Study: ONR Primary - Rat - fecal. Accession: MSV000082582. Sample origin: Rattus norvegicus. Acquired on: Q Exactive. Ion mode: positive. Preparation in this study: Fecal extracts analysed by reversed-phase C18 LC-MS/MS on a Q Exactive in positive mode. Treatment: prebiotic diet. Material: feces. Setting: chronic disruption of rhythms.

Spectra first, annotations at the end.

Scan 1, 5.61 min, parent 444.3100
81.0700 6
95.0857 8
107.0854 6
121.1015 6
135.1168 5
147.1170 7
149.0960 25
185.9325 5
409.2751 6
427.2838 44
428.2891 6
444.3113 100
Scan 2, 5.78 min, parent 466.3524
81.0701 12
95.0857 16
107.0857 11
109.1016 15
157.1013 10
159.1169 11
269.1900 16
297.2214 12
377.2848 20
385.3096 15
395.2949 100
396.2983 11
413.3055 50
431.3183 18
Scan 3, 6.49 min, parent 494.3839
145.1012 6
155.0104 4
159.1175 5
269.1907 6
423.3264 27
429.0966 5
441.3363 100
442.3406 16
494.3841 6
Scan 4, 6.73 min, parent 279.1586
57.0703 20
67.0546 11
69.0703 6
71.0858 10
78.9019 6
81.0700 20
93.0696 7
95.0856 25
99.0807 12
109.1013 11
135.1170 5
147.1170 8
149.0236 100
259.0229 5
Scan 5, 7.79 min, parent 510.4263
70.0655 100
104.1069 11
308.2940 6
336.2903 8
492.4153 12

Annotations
1 (444.3100): Ion formula C27H42NO4+; adduct and structure open.
2 (466.3524): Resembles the [M+NH4]+ spectrum of trihydroxycholestanoic acid (CC(CCCC(C)C1CCC2C3C(O)CC4CC(O)CCC4(C)C3CC(O)C12C)C(=O)O, m/z 468.3684); the precursor differs by -H2. Ion C27H48NO5+, neutral C27H44O5. The scaffold is a hypothesis.
3 (494.3839): Assigned ions: 441.3363 C29H45O3+, 423.3264 C29H43O2+. C29H52NO5+; most likely C29H48O5 as [M+NH4]+. No structure assigned. Likely class: Steroids and steroid derivatives.
4 (279.1586): Fragments: 149.0236 C8H5O3+, 95.0856 C7H11+, 81.0700 C6H9+. Level 3: C16H22O4 | [M+H]+ | Dibutyl phthalate or isomer | CCCCOC(=O)c1ccccc1C(=O)OCCCC
5 (510.4263): Assigned ions: 492.4153 C29H54N3O3+, 336.2903 C21H38NO2+, 104.1069 C5H14NO+, 70.0655 C4H8N+. C29H56N3O4+; most likely C29H55N3O4 as [M+H]+. No structure assigned.
